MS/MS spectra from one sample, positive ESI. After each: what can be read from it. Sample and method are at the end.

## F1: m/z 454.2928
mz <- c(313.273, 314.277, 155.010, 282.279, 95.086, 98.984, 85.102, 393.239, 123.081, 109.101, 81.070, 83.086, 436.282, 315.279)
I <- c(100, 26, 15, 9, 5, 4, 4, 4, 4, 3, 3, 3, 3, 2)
[M+H]+ of LPE 16:0, C21H44NO7P (rule-based lipid annotation). tR 6.0 min.
Fragment ions: 85.102: C6H13+; 95.086: C7H11+; 98.984: H4O4P+; 155.010: C3H8O5P+; 282.279: C18H36NO+; 313.273: C19H37O3+

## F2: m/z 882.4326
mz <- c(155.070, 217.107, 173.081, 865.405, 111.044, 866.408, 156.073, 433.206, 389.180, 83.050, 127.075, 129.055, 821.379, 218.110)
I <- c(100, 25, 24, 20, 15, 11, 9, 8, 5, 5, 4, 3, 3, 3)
Likely formula C40H64O20 ([M+NH4]+, ion C40H68NO20+). tR 5.8 min.
Fragment ions: 83.050: C5H7O+; 111.044: C6H7O2+; 173.081: C8H13O4+; 217.107: C10H17O5+; 389.180: C18H29O9+; 433.206: C20H33O10+; 865.405: C40H65O20+

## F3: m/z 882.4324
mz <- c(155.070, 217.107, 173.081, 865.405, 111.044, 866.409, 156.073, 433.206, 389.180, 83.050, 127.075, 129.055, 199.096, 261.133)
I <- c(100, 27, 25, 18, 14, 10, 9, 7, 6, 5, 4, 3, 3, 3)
Likely formula C40H64O20 ([M+NH4]+, ion C40H68NO20+). tR 5.7 min.
Fragment ions: 83.050: C5H7O+; 111.044: C6H7O2+; 173.081: C8H13O4+; 217.107: C10H17O5+; 389.180: C18H29O9+; 433.206: C20H33O10+; 865.405: C40H65O20+

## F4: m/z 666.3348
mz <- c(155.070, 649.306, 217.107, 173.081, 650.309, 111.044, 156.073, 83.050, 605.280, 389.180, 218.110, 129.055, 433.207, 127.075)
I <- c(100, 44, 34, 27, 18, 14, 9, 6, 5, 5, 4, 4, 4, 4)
Likely formula C30H48O15 ([M+NH4]+, ion C30H52NO15+). tR 5.8 min.
Fragment ions: 83.050: C5H7O+; 111.044: C6H7O2+; 129.055: C6H9O3+; 173.081: C8H13O4+; 217.107: C10H17O5+; 389.180: C18H29O9+; 605.280: C28H45O14+; 649.306: C30H49O15+
Possible structures for C30H48O15 [M+NH4]+ (probability): 0.21 O=C1CCCCC(=O)OCCOCCOC(=O)CCCCC(=O)OCCOCCOC(=O)CCCCC(=O)OCCOCCO1 (in silico); 0.79 other

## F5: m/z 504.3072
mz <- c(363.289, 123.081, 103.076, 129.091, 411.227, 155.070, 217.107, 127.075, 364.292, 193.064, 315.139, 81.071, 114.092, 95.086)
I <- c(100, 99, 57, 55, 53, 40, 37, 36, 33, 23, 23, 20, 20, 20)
Lipid: LPE 20:3 (C25H46NO7P, [M+H]+). tR 6.1 min.
Fragment ions: 95.086: C7H11+; 103.076: C5H11O2+; 114.092: C6H12NO+; 123.081: C8H11O+; 127.075: C7H11O2+; 129.091: C7H13O2+; 193.064: C7H14O4P+; 363.289: C23H39O3+

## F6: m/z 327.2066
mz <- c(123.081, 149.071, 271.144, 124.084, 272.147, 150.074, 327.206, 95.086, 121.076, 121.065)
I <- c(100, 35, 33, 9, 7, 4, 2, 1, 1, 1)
Likely formula C20H26N2O2 ([M+H]+, ion C20H27N2O2+). tR 5.6 min.
Fragment ions: 123.081: C8H11O+; 149.071: C8H9N2O+; 271.144: C16H19N2O2+; 327.206: precursor

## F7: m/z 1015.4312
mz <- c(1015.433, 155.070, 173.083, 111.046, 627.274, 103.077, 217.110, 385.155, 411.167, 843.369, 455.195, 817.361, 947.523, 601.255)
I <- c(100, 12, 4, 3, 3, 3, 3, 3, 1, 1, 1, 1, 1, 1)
No annotation. tR 5.9 min.

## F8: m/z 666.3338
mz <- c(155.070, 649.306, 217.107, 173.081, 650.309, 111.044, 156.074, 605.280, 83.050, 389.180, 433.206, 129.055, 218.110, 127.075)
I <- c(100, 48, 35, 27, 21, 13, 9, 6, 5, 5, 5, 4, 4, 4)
Likely formula C30H48O15 ([M+NH4]+, ion C30H52NO15+). tR 5.7 min.
Fragment ions: 83.050: C5H7O+; 111.044: C6H7O2+; 129.055: C6H9O3+; 173.081: C8H13O4+; 217.107: C10H17O5+; 389.180: C18H29O9+; 433.206: C20H33O10+; 605.280: C28H45O14+; 649.306: C30H49O15+
Possible structures for C30H48O15 [M+NH4]+ (probability): 0.21 O=C1CCCCC(=O)OCCOCCOC(=O)CCCCC(=O)OCCOCCOC(=O)CCCCC(=O)OCCOCCO1 (in silico); 0.79 other

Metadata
Organism: Homo sapiens
Acquired on: Q Exactive
Study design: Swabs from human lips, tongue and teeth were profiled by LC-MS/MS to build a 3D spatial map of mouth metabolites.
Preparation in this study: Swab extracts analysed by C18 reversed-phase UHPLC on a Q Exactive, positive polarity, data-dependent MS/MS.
Method: C18 RP-UHPLC, Q Exactive, positive mode
Material: mouth swab
Title: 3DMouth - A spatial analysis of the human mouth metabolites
